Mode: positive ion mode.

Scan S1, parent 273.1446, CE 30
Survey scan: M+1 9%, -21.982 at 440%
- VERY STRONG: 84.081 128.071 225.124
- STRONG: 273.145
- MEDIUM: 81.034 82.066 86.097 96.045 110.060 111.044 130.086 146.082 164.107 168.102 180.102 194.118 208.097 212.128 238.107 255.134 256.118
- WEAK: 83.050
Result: Composition C12H21N2O5+; not identified further. Class: Carboxylic acids and derivatives. Estimated probability 0.99. Observed at 10.3 min.
Annotated peaks: 273.145: C12H21N2O5+ (precursor); 256.118: C12H18NO5+ (loss of NH3); 255.134: C12H19N2O4+ (loss of H2O); 238.107: C12H16NO4+ (loss of H2O + NH3); 225.124: C11H17N2O3+ (loss of CH4O2); 212.128: C11H18NO3+ (loss of CH3NO2); 208.097: C11H14NO3+ (loss of CH7NO2); 194.118: C11H16NO2+ (loss of CH5NO3); 180.102: C10H14NO2+ (loss of C2H7NO3); 168.102: C9H14NO2+ (loss of C3H7NO3); 164.107: C10H14NO+ (loss of C2H7NO4); 146.082: C6H12NO3+ (loss of C6H9NO2); 130.086: C6H12NO2+ (loss of C6H9NO3); 128.071: C6H10NO2+ (loss of C6H11NO3); 111.044: C6H7O2+ (loss of C6H14N2O3); 110.060: C6H8NO+ (loss of C6H13NO4); 96.045: C5H6NO+ (loss of C7H15NO4); 86.097: C5H12N+ (loss of C7H9NO5); 84.081: C5H10N+ (loss of C7H11NO5); 82.066: C5H8N+ (loss of C7H13NO5); 81.034: C5H5O+ (loss of C7H16N2O4)

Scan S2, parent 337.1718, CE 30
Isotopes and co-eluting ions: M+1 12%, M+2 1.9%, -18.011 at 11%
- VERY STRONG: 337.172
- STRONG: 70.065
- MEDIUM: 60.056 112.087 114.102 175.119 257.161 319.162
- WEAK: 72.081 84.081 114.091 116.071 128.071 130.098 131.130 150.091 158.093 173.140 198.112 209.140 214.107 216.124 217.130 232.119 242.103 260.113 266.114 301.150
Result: C12H25N4O7+; most likely C12H24N4O7 as [M+H]+. No structure assigned. Estimated probability 1.00. Observed at 10.3 min.
Annotated peaks: 337.172: C12H25N4O7+ (precursor); 319.162: C12H23N4O6+ (loss of H2O); 260.113: C11H18NO6+ (loss of CH7N3O); 257.161: C11H21N4O3+ (loss of CH4O4); 242.103: C11H16NO5+ (loss of CH9N3O2); 232.119: C10H18NO5+ (loss of C2H7N3O2); 217.130: C8H17N4O3+ (loss of C4H8O4); 216.124: C10H18NO4+ (loss of C2H7N3O3); 214.107: C10H16NO4+ (loss of C2H9N3O3); 198.112: C10H16NO3+ (loss of C2H9N3O4); 175.119: C6H15N4O2+ (loss of C6H10O5); 173.140: C7H17N4O+ (loss of C5H8O6); 158.093: C6H12N3O2+ (loss of C6H13NO5); 150.091: C9H12NO+ (loss of C3H13N3O6); 131.130: C5H15N4+; 130.098: C5H12N3O+; 128.071: C6H10NO2+; 116.071: C5H10NO2+; 114.102: C5H12N3+; 112.087: C5H10N3+; 84.081: C5H10N+; 72.081: C4H10N+; 70.065: C4H8N+
Structure candidates for C12H24N4O7 [M+H]+, most likely first: N2-Fructopyranosylarginine, N=C(N)NCCCC(NCC1(O)OCC(O)C(O)C1O)C(=O)O: 0.22; NC(N)=NCCCC(NCC(=O)C(O)C(O)C(O)CO)C(=O)O: 0.09; NC(N)=NCCCC(NC1C(O)OC(CO)C(O)C1O)C(=O)O: 0.05; other: 0.64

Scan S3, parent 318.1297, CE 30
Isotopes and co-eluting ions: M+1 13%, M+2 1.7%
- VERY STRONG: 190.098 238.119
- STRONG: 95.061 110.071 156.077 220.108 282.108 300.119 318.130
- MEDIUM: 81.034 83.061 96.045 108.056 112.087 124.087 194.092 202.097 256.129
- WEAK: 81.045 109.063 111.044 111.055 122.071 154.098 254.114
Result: C12H20N3O7+; most likely C12H19N3O7 as [M+H]+. No structure assigned. Estimated probability 0.99. Observed at 10.3 min.
Annotated peaks: 318.130: C12H20N3O7+ (precursor); 300.119: C12H18N3O6+ (loss of H2O); 282.108: C12H16N3O5+ (loss of 2 H2O); 256.129: C11H18N3O4+ (loss of CH2O3); 238.119: C11H16N3O3+ (loss of CH4O4); 220.108: C11H14N3O2+ (loss of CH6O5); 202.097: C11H12N3O+ (loss of CH8O6); 194.092: C9H12N3O2+ (loss of C3H8O5); 190.098: C10H12N3O+ (loss of C2H8O6); 156.077: C6H10N3O2+ (loss of C6H10O5); 154.098: C7H12N3O+ (loss of C5H8O6); 124.087: C6H10N3+ (loss of C6H10O7); 122.071: C6H8N3+ (loss of C6H12O7); 112.087: C5H10N3+; 111.044: C6H7O2+; 110.071: C5H8N3+; 108.056: C5H6N3+; 96.045: C5H6NO+; 95.061: C5H7N2+; 83.061: C4H7N2+; 81.034: C5H5O+
Structure candidates for C12H19N3O7 [M+H]+, most likely first: <small>D</small>-Fructose-<small>L</small>-histidine, O=C(O)C(Cc1cnc[nH]1)NCC(=O)C(O)C(O)C(O)CO: 0.20; N-(1-Deoxy-1-fructosyl)histidine, O=C(O)C(Cc1c[nH]cn1)NCC1(O)OC(CO)C(O)C1O: 0.12; O=C(O)C(Cc1cnc[nH]1)NCC1(O)OCC(O)C(O)C1O: 0.05; other: 0.63

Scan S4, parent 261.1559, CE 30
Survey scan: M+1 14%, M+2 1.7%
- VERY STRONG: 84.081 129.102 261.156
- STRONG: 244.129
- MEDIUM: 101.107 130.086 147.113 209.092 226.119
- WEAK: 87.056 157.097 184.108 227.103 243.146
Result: Composition C10H21N4O4+; not identified further. Estimated probability 1.00. Observed at 10.3 min.
Annotated peaks: 261.156: C10H21N4O4+ (precursor); 244.129: C10H18N3O4+ (loss of NH3); 243.146: C10H19N4O3+ (loss of H2O); 226.119: C10H16N3O3+ (loss of H2O + NH3); 147.113: C6H15N2O2+ (loss of C4H6N2O2); 130.086: C6H12NO2+ (loss of C4H9N3O2); 129.102: C6H13N2O+ (loss of C4H8N2O3); 101.107: C5H13N2+ (loss of C5H8N2O4); 84.081: C5H10N+ (loss of C5H11N3O4)

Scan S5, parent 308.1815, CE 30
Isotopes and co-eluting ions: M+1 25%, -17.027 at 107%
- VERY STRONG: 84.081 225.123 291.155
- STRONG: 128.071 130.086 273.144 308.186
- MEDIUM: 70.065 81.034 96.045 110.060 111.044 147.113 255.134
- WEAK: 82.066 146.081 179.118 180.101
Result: Level 3: related to the [M+H]+ ion of fructosyl-lysine, NC(CCCCNCC(=O)C(O)C(O)C(O)CO)C(=O)O, with +HN -O (-0.9840 Da). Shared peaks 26, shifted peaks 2. Formula C12H25N3O6, [M+H]+. Treat the relationship as a lead only. Observed at 10.3 min.
Annotated peaks: 291.155: C12H23N2O6+ (loss of NH3); 273.144: C12H21N2O5+ (loss of H2O + NH3); 255.134: C12H19N2O4+ (loss of 2 H2O + NH3); 225.123: C11H17N2O3+ (loss of CH9NO3); 180.101: C10H14NO2+ (loss of C2H12N2O4); 179.118: C10H15N2O+ (loss of C2H11NO5); 147.113: C6H15N2O2+ (loss of C6H11NO4); 146.081: C6H12NO3+ (loss of C6H14N2O3); 130.086: C6H12NO2+ (loss of C6H14N2O4); 128.071: C6H10NO2+ (loss of C6H16N2O4); 111.044: C6H7O2+ (loss of C6H19N3O4); 110.060: C6H8NO+ (loss of C6H18N2O5); 96.045: C5H6NO+; 84.081: C5H10N+; 82.066: C5H8N+; 81.034: C5H5O+

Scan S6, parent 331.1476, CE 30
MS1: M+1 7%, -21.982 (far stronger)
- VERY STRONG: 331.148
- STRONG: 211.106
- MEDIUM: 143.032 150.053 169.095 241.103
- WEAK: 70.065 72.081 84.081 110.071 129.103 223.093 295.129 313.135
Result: C12H24N2NaO7+; most likely C12H24N2O7 as [M+Na]+. No structure assigned. Estimated probability 0.98. Observed at 10.3 min.
Annotated peaks: 331.148: C12H24N2NaO7+ (precursor); 241.103: C7H17N2O7+ (loss of C5H7Na); 223.093: C7H15N2O6+ (loss of C5H9NaO); 211.106: C8H16N2NaO3+ (loss of C4H8O4); 169.095: C6H14N2NaO2+ (loss of C6H10O5); 150.053: C6H9NNaO2+ (loss of C6H15NO5); 143.032: C4H8NaO4+ (loss of C8H16N2O3); 84.081: C5H10N+; 72.081: C4H10N+; 70.065: C4H8N+
Structure candidates for C12H24N2O7 [M+Na]+, most likely first: NC(CCCCNC(C=O)C(O)C(O)C(O)CO)C(=O)O: 0.16; NC(CCCCNC1OC(CO)C(O)C(O)C1O)C(=O)O: 0.08; NCCCCC(NC(C=O)C(O)C(O)C(O)CO)C(=O)O (in silico): 0.05; Glucoselysine, NC(CCCCNC1C(O)OC(CO)C(O)C1O)C(=O)O: 0.03; other: 0.68

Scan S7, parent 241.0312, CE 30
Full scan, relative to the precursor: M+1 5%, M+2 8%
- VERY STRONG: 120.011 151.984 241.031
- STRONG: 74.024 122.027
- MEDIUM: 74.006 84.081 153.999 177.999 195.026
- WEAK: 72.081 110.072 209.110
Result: C6H12N2O4S2, seen as [M+H]+. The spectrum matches Cystine, NC(CSSCC(N)C(=O)O)C(=O)O (MSI level 2). Class: Organic acids and derivatives > Carboxylic acids and derivatives. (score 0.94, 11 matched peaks). Observed at 10.3 min.
Annotated peaks: 241.031: C6H13N2O4S2+ (precursor); 195.026: C5H11N2O2S2+ (loss of CH2O2); 177.999: C5H8NO2S2+ (loss of CH5NO2); 153.999: C3H8NO2S2+ (loss of C3H5NO2); 151.984: C3H6NO2S2+ (loss of C3H7NO2); 122.027: C3H8NO2S+ (loss of C3H5NO2S); 120.011: C3H6NO2S+ (loss of C3H7NO2S); 74.024: C2H4NO2+ (loss of C4H9NO2S2); 74.006: C2H4NS+ (loss of C4H9NO4S)

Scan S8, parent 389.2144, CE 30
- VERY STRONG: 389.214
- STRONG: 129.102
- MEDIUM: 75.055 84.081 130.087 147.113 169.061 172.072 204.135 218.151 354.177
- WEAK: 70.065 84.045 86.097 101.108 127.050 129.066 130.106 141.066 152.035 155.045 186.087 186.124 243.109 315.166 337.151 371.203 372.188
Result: C15H29N6O6+; most likely C15H28N6O6 as [M+H]+. No structure assigned. Class: Polypeptides. Estimated probability 0.97. Observed at 10.3 min.
Annotated peaks: 389.214: C15H29N6O6+ (precursor); 372.188: C15H26N5O6+ (loss of NH3); 371.203: C15H27N6O5+ (loss of H2O); 354.177: C15H24N5O5+ (loss of H2O + NH3); 315.166: C13H23N4O5+ (loss of C2H6N2O); 243.109: C9H15N4O4+ (loss of C6H14N2O2); 218.151: C9H20N3O3+ (loss of C6H9N3O3); 204.135: C8H18N3O3+ (loss of C7H11N3O3); 186.124: C8H16N3O2+; 186.087: C7H12N3O3+; 172.072: C6H10N3O3+; 169.061: C7H9N2O3+; 155.045: C6H7N2O3+; 152.035: C7H6NO3+; 147.113: C6H15N2O2+; 141.066: C6H9N2O2+; 130.087: C6H12NO2+; 129.102: C6H13N2O+; 129.066: C5H9N2O2+; 127.050: C5H7N2O2+; 101.108: C5H13N2+; 86.097: C5H12N+; 84.081: C5H10N+; 84.045: C4H6NO+; 75.055: C2H7N2O+; 70.065: C4H8N+

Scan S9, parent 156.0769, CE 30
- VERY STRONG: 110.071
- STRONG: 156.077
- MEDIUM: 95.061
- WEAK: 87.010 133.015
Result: [M+H]+ of histidine (C6H9N3O2); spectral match. NC(Cc1cnc[nH]1)C(=O)O. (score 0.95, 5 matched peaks) May be an in-source fragment of S3. Observed at 10.3 min.
Annotated peaks: 156.077: C6H10N3O2+ (precursor); 110.071: C5H8N3+ histidine immonium; 95.061: C5H7N2+ (loss of CH3NO2)

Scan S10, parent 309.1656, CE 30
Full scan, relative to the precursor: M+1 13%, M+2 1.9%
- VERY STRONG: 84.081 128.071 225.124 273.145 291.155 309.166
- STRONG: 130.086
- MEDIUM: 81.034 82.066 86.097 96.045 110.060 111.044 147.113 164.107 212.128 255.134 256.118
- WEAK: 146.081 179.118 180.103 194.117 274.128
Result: [M+H]+, C12H24N2O7, NC(CCCCNCC(=O)C(O)C(O)C(O)CO)C(=O)O, fructosyl-lysine [level 2] Isomers are not excluded. Observed at 10.3 min.
Annotated peaks: 309.166: C12H25N2O7+ (precursor); 291.155: C12H23N2O6+ (loss of H2O); 273.145: C12H21N2O5+ (loss of 2 H2O); 256.118: C12H18NO5+ (loss of 2 H2O + NH3); 255.134: C12H19N2O4+ (loss of 3 H2O); 225.124: C11H17N2O3+ (loss of CH8O4); 212.128: C11H18NO3+ (loss of CH7NO4); 194.117: C11H16NO2+ (loss of CH9NO5); 180.103: C10H14NO2+ (loss of C2H11NO5); 164.107: C10H14NO+ (loss of C2H11NO6); 147.113: C6H15N2O2+ (loss of C6H10O5); 146.081: C6H12NO3+ (loss of C6H13NO4); 130.086: C6H12NO2+ (loss of C6H13NO5); 128.071: C6H10NO2+ (loss of C6H15NO5); 111.044: C6H7O2+ (loss of C6H18N2O5); 110.060: C6H8NO+ (loss of C6H17NO6); 96.045: C5H6NO+; 86.097: C5H12N+; 84.081: C5H10N+; 82.066: C5H8N+; 81.034: C5H5O+

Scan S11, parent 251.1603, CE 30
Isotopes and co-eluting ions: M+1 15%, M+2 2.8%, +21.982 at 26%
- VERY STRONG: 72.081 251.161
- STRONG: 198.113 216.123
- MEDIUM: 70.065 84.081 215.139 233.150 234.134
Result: C10H23N2O5+; most likely C10H22N2O5 as [M+H]+. No structure assigned. Estimated probability 1.00. Observed at 10.3 min.
Annotated peaks: 251.161: C10H23N2O5+ (precursor); 234.134: C10H20NO5+ (loss of NH3); 233.150: C10H21N2O4+ (loss of H2O); 216.123: C10H18NO4+ (loss of H2O + NH3); 215.139: C10H19N2O3+ (loss of 2 H2O); 198.113: C10H16NO3+ (loss of 2 H2O + NH3); 84.081: C5H10N+ (loss of C5H13NO5); 72.081: C4H10N+ (loss of C6H13NO5); 70.065: C4H8N+ (loss of C6H15NO5)
Structure candidates for C10H22N2O5 [M+H]+, most likely first: NCCCCNCC(=O)C(O)C(O)C(O)CO (in silico): 0.05; NCCCCNC1C(O)OC(CO)C(O)C1O (in silico): 0.04; NCCCCNCC1(O)OC(CO)C(O)C1O (in silico): 0.04; NCCCCNC(C=O)C(O)C(O)C(O)CO (in silico): 0.03; other: 0.84

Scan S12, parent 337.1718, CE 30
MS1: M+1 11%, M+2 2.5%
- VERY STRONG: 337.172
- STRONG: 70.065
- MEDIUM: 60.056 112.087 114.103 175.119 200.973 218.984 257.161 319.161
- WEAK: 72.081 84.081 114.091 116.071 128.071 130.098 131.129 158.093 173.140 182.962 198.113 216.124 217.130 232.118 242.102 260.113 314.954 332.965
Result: Composition C12H25N4O7+; not identified further. Estimated probability 1.00. Observed at 10.4 min.
Annotated peaks: 337.172: C12H25N4O7+ (precursor); 319.161: C12H23N4O6+ (loss of H2O); 260.113: C11H18NO6+ (loss of CH7N3O); 257.161: C11H21N4O3+ (loss of CH4O4); 242.102: C11H16NO5+ (loss of CH9N3O2); 232.118: C10H18NO5+ (loss of C2H7N3O2); 217.130: C8H17N4O3+ (loss of C4H8O4); 216.124: C10H18NO4+ (loss of C2H7N3O3); 198.113: C10H16NO3+ (loss of C2H9N3O4); 175.119: C6H15N4O2+ (loss of C6H10O5); 173.140: C7H17N4O+ (loss of C5H8O6); 158.093: C6H12N3O2+ (loss of C6H13NO5); 131.129: C5H15N4+; 130.098: C5H12N3O+; 128.071: C6H10NO2+; 116.071: C5H10NO2+; 114.103: C5H12N3+; 114.091: C6H12NO+; 112.087: C5H10N3+; 84.081: C5H10N+; 72.081: C4H10N+; 70.065: C4H8N+

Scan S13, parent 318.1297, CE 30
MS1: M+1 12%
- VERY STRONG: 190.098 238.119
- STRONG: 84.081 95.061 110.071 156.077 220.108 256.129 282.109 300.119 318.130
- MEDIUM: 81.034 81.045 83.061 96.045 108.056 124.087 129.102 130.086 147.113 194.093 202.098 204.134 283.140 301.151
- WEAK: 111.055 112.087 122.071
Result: C12H20N3O7+; most likely C12H19N3O7 as [M+H]+. No structure assigned. Class: Carboxylic acids and derivatives. Estimated probability 0.98. Observed at 10.4 min.
Annotated peaks: 318.130: C12H20N3O7+ (precursor); 300.119: C12H18N3O6+ (loss of H2O); 282.109: C12H16N3O5+ (loss of 2 H2O); 256.129: C11H18N3O4+ (loss of CH2O3); 238.119: C11H16N3O3+ (loss of CH4O4); 220.108: C11H14N3O2+ (loss of CH6O5); 204.134: C8H18N3O3+ (loss of C4H2O4); 202.098: C11H12N3O+ (loss of CH8O6); 194.093: C9H12N3O2+ (loss of C3H8O5); 190.098: C10H12N3O+ (loss of C2H8O6); 156.077: C6H10N3O2+ (loss of C6H10O5); 147.113: C6H15N2O2+ (loss of C6H5NO5); 130.086: C6H12NO2+ (loss of C6H8N2O5); 129.102: C6H13N2O+ (loss of C6H7NO6); 124.087: C6H10N3+ (loss of C6H10O7); 122.071: C6H8N3+ (loss of C6H12O7); 112.087: C5H10N3+; 111.055: C5H7N2O+; 110.071: C5H8N3+; 108.056: C5H6N3+; 96.045: C5H6NO+; 95.061: C5H7N2+; 84.081: C5H10N+; 83.061: C4H7N2+; 81.045: C4H5N2+; 81.034: C5H5O+
Structure candidates for C12H19N3O7 [M+H]+, most likely first: <small>D</small>-Fructose-<small>L</small>-histidine, O=C(O)C(Cc1cnc[nH]1)NCC(=O)C(O)C(O)C(O)CO: 0.20; N-(1-Deoxy-1-fructosyl)histidine, O=C(O)C(Cc1c[nH]cn1)NCC1(O)OC(CO)C(O)C1O: 0.12; O=C(O)C(Cc1cnc[nH]1)NCC1(O)OCC(O)C(O)C1O: 0.05; other: 0.63

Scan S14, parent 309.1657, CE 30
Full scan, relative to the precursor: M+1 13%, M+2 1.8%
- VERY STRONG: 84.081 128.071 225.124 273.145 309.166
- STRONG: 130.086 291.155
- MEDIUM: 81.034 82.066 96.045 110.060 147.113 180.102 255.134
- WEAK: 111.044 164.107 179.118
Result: [M+H]+, C12H24N2O7, NC(CCCCNCC(=O)C(O)C(O)C(O)CO)C(=O)O, fructosyl-lysine [level 2] No standard was run, so an isomer is possible. Class: Organic acids and derivatives / Carboxylic acids and derivatives. Observed at 10.4 min.
Annotated peaks: 309.166: C12H25N2O7+ (precursor); 291.155: C12H23N2O6+ (loss of H2O); 273.145: C12H21N2O5+ (loss of 2 H2O); 255.134: C12H19N2O4+ (loss of 3 H2O); 225.124: C11H17N2O3+ (loss of CH8O4); 180.102: C10H14NO2+ (loss of C2H11NO5); 164.107: C10H14NO+ (loss of C2H11NO6); 147.113: C6H15N2O2+ (loss of C6H10O5); 130.086: C6H12NO2+ (loss of C6H13NO5); 128.071: C6H10NO2+ (loss of C6H15NO5); 111.044: C6H7O2+ (loss of C6H18N2O5); 110.060: C6H8NO+ (loss of C6H17NO6); 96.045: C5H6NO+; 84.081: C5H10N+; 82.066: C5H8N+; 81.034: C5H5O+

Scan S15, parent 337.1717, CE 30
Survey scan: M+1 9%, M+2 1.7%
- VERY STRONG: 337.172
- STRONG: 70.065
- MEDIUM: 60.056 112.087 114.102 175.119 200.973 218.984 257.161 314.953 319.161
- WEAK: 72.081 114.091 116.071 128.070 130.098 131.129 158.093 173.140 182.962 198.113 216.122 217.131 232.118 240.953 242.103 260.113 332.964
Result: C12H25N4O7+; most likely C12H24N4O7 as [M+H]+. No structure assigned. Estimated probability 0.98. Observed at 10.4 min.
Annotated peaks: 337.172: C12H25N4O7+ (precursor); 319.161: C12H23N4O6+ (loss of H2O); 260.113: C11H18NO6+ (loss of CH7N3O); 257.161: C11H21N4O3+ (loss of CH4O4); 242.103: C11H16NO5+ (loss of CH9N3O2); 232.118: C10H18NO5+ (loss of C2H7N3O2); 198.113: C10H16NO3+ (loss of C2H9N3O4); 175.119: C6H15N4O2+ (loss of C6H10O5); 173.140: C7H17N4O+ (loss of C5H8O6); 158.093: C6H12N3O2+ (loss of C6H13NO5); 131.129: C5H15N4+; 130.098: C5H12N3O+; 128.070: C6H10NO2+; 116.071: C5H10NO2+; 114.102: C5H12N3+; 112.087: C5H10N3+; 72.081: C4H10N+; 70.065: C4H8N+
Structure candidates for C12H24N4O7 [M+H]+, most likely first: N2-Fructopyranosylarginine, N=C(N)NCCCC(NCC1(O)OCC(O)C(O)C1O)C(=O)O: 0.08; NC(N)=NCCCC(NCC(=O)C(O)C(O)C(O)CO)C(=O)O: 0.05; other: 0.87

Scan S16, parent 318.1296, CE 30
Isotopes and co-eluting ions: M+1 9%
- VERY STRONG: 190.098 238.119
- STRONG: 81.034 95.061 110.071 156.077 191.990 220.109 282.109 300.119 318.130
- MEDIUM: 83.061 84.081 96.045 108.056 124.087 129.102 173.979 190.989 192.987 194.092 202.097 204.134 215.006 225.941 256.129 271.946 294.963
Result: C12H20N3O7+; most likely C12H19N3O7 as [M+H]+. No structure assigned. Class: Carboxylic acids and derivatives. Estimated probability 0.96. Observed at 10.4 min.
Annotated peaks: 318.130: C12H20N3O7+ (precursor); 300.119: C12H18N3O6+ (loss of H2O); 282.109: C12H16N3O5+ (loss of 2 H2O); 256.129: C11H18N3O4+ (loss of CH2O3); 238.119: C11H16N3O3+ (loss of CH4O4); 220.109: C11H14N3O2+ (loss of CH6O5); 215.006: C7H5NO7+•; 204.134: C8H18N3O3+ (loss of C4H2O4); 202.097: C11H12N3O+ (loss of CH8O6); 194.092: C9H12N3O2+ (loss of C3H8O5); 190.098: C10H12N3O+ (loss of C2H8O6); 173.979: C3N3O6+ (loss of C9H20O); 156.077: C6H10N3O2+ (loss of C6H10O5); 129.102: C6H13N2O+ (loss of C6H7NO6); 124.087: C6H10N3+ (loss of C6H10O7); 110.071: C5H8N3+; 108.056: C5H6N3+; 96.045: C5H6NO+; 95.061: C5H7N2+; 84.081: C5H10N+; 83.061: C4H7N2+; 81.034: C5H5O+
Structure candidates for C12H19N3O7 [M+H]+, most likely first: <small>D</small>-Fructose-<small>L</small>-histidine, O=C(O)C(Cc1cnc[nH]1)NCC(=O)C(O)C(O)C(O)CO: 0.20; N-(1-Deoxy-1-fructosyl)histidine, O=C(O)C(Cc1c[nH]cn1)NCC1(O)OC(CO)C(O)C1O: 0.12; O=C(O)C(Cc1cnc[nH]1)NCC1(O)OCC(O)C(O)C1O: 0.05; other: 0.63

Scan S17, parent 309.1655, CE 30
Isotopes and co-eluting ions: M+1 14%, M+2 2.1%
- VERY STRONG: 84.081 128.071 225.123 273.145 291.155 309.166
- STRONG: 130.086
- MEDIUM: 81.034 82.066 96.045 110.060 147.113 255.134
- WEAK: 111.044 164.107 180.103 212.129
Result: Putatively fructosyl-lysine (C12H24N2O7, [M+H]+): NC(CCCCNCC(=O)C(O)C(O)C(O)CO)C(=O)O. Compound class: Organic acids and derivatives > Carboxylic acids and derivatives. Observed at 10.5 min.
Annotated peaks: 309.166: C12H25N2O7+ (precursor); 291.155: C12H23N2O6+ (loss of H2O); 273.145: C12H21N2O5+ (loss of 2 H2O); 255.134: C12H19N2O4+ (loss of 3 H2O); 225.123: C11H17N2O3+ (loss of CH8O4); 212.129: C11H18NO3+ (loss of CH7NO4); 180.103: C10H14NO2+ (loss of C2H11NO5); 164.107: C10H14NO+ (loss of C2H11NO6); 147.113: C6H15N2O2+ (loss of C6H10O5); 130.086: C6H12NO2+ (loss of C6H13NO5); 128.071: C6H10NO2+ (loss of C6H15NO5); 111.044: C6H7O2+ (loss of C6H18N2O5); 110.060: C6H8NO+ (loss of C6H17NO6); 96.045: C5H6NO+; 84.081: C5H10N+; 82.066: C5H8N+; 81.034: C5H5O+

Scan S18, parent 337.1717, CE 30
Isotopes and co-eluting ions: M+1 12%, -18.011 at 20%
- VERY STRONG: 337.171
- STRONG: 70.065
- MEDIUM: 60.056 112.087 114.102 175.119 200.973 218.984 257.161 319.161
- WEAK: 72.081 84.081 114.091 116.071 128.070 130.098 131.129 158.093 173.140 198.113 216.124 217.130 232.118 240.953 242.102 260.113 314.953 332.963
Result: C12H25N4O7+; most likely C12H24N4O7 as [M+H]+. No structure assigned. Estimated probability 0.98. Observed at 10.5 min.
Annotated peaks: 337.171: C12H25N4O7+ (precursor); 319.161: C12H23N4O6+ (loss of H2O); 260.113: C11H18NO6+ (loss of CH7N3O); 257.161: C11H21N4O3+ (loss of CH4O4); 242.102: C11H16NO5+ (loss of CH9N3O2); 232.118: C10H18NO5+ (loss of C2H7N3O2); 217.130: C8H17N4O3+ (loss of C4H8O4); 198.113: C10H16NO3+ (loss of C2H9N3O4); 175.119: C6H15N4O2+ (loss of C6H10O5); 173.140: C7H17N4O+ (loss of C5H8O6); 158.093: C6H12N3O2+ (loss of C6H13NO5); 131.129: C5H15N4+; 130.098: C5H12N3O+; 128.070: C6H10NO2+; 116.071: C5H10NO2+; 114.102: C5H12N3+; 112.087: C5H10N3+; 84.081: C5H10N+; 72.081: C4H10N+; 70.065: C4H8N+
Structure candidates for C12H24N4O7 [M+H]+, most likely first: N2-Fructopyranosylarginine, N=C(N)NCCCC(NCC1(O)OCC(O)C(O)C1O)C(=O)O: 0.08; NC(N)=NCCCC(NCC(=O)C(O)C(O)C(O)CO)C(=O)O: 0.05; other: 0.87

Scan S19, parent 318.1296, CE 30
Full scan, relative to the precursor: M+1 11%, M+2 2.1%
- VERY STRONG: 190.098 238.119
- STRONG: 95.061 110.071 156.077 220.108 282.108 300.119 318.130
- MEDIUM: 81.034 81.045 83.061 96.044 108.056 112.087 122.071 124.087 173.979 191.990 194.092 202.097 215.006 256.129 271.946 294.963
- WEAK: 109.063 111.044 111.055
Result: C12H20N3O7+; most likely C12H19N3O7 as [M+H]+. No structure assigned. Class: Carboxylic acids and derivatives. Estimated probability 0.99. Observed at 10.5 min.
Annotated peaks: 318.130: C12H20N3O7+ (precursor); 300.119: C12H18N3O6+ (loss of H2O); 282.108: C12H16N3O5+ (loss of 2 H2O); 256.129: C11H18N3O4+ (loss of CH2O3); 238.119: C11H16N3O3+ (loss of CH4O4); 220.108: C11H14N3O2+ (loss of CH6O5); 202.097: C11H12N3O+ (loss of CH8O6); 194.092: C9H12N3O2+ (loss of C3H8O5); 191.990: C3H2N3O7+ (loss of C9H18); 190.098: C10H12N3O+ (loss of C2H8O6); 173.979: C3N3O6+ (loss of C9H20O); 156.077: C6H10N3O2+ (loss of C6H10O5); 124.087: C6H10N3+ (loss of C6H10O7); 122.071: C6H8N3+ (loss of C6H12O7); 112.087: C5H10N3+; 111.044: C6H7O2+; 110.071: C5H8N3+; 108.056: C5H6N3+; 96.044: C5H6NO+; 95.061: C5H7N2+; 83.061: C4H7N2+; 81.045: C4H5N2+; 81.034: C5H5O+
Structure candidates for C12H19N3O7 [M+H]+, most likely first: <small>D</small>-Fructose-<small>L</small>-histidine, O=C(O)C(Cc1cnc[nH]1)NCC(=O)C(O)C(O)C(O)CO: 0.20; N-(1-Deoxy-1-fructosyl)histidine, O=C(O)C(Cc1c[nH]cn1)NCC1(O)OC(CO)C(O)C1O: 0.12; O=C(O)C(Cc1cnc[nH]1)NCC1(O)OCC(O)C(O)C1O: 0.05; other: 0.63

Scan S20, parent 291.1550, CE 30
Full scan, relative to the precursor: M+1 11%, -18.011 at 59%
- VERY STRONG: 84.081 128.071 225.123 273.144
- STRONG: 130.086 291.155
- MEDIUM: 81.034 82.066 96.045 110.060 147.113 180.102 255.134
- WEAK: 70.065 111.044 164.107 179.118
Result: Composition C12H23N2O6+; not identified further. Estimated probability 1.00. Observed at 10.5 min.
Annotated peaks: 291.155: C12H23N2O6+ (precursor); 273.144: C12H21N2O5+ (loss of H2O); 255.134: C12H19N2O4+ (loss of 2 H2O); 225.123: C11H17N2O3+ (loss of CH6O3); 180.102: C10H14NO2+ (loss of C2H9NO4); 147.113: C6H15N2O2+ (loss of C6H8O4); 130.086: C6H12NO2+ (loss of C6H11NO4); 128.071: C6H10NO2+ (loss of C6H13NO4); 111.044: C6H7O2+ (loss of C6H16N2O4); 110.060: C6H8NO+ (loss of C6H15NO5); 96.045: C5H6NO+ (loss of C7H17NO5); 84.081: C5H10N+; 82.066: C5H8N+; 81.034: C5H5O+

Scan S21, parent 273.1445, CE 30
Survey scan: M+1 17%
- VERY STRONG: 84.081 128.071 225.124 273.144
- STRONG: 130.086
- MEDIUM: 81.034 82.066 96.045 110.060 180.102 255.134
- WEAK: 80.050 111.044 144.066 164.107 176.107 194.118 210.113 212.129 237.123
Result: Composition C12H21N2O5+; not identified further. Class: Carboxylic acids and derivatives. Estimated probability 0.99. Observed at 10.6 min.
Annotated peaks: 273.144: C12H21N2O5+ (precursor); 255.134: C12H19N2O4+ (loss of H2O); 225.124: C11H17N2O3+ (loss of CH4O2); 180.102: C10H14NO2+ (loss of C2H7NO3); 164.107: C10H14NO+ (loss of C2H7NO4); 130.086: C6H12NO2+ (loss of C6H9NO3); 128.071: C6H10NO2+ (loss of C6H11NO3); 111.044: C6H7O2+ (loss of C6H14N2O3); 110.060: C6H8NO+ (loss of C6H13NO4); 96.045: C5H6NO+ (loss of C7H15NO4); 84.081: C5H10N+ (loss of C7H11NO5); 82.066: C5H8N+ (loss of C7H13NO5); 81.034: C5H5O+ (loss of C7H16N2O4); 80.050: C5H6N+ (loss of C7H15NO5)

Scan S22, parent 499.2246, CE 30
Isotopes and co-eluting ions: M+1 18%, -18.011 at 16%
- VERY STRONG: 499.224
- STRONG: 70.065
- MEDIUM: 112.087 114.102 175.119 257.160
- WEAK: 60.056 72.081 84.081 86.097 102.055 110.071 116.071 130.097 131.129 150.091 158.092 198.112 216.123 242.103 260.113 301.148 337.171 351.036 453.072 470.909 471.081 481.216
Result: C18H35N4O12+; most likely C18H34N4O12 as [M+H]+. No structure assigned. Estimated probability 0.97. Observed at 10.6 min.
Annotated peaks: 499.224: C18H35N4O12+ (precursor); 481.216: C18H33N4O11+ (loss of H2O); 337.171: C12H25N4O7+ (loss of C6H10O5); 260.113: C11H18NO6+; 257.160: C11H21N4O3+; 242.103: C11H16NO5+; 198.112: C10H16NO3+; 175.119: C6H15N4O2+; 158.092: C6H12N3O2+; 150.091: C9H12NO+; 131.129: C5H15N4+; 130.097: C5H12N3O+; 116.071: C5H10NO2+; 114.102: C5H12N3+; 112.087: C5H10N3+; 110.071: C5H8N3+; 86.097: C5H12N+; 84.081: C5H10N+; 72.081: C4H10N+; 70.065: C4H8N+
Structure candidates for C18H34N4O12 [M+H]+, most likely first: N2-Maltulosylarginine, N=C(N)NCCCC(NCC1(O)OCC(OC2OC(CO)C(O)C(O)C2O)C(O)C1O)C(=O)O: 0.10; NC(N)=NCCCC(NCC1(O)OCC(O)C(OC2OC(CO)C(O)C(O)C2O)C1O)C(=O)O: 0.09; other: 0.81

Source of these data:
Instrument: Thermo Q Exactive HF hybrid Orbitrap
Run type: pooled QC
Sample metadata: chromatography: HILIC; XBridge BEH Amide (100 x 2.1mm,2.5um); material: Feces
Title: Short-term alterations in dietary amino acids override host genetic susceptibility and reveal mechanisms of Salmonella Typhimurium small intestine colonization
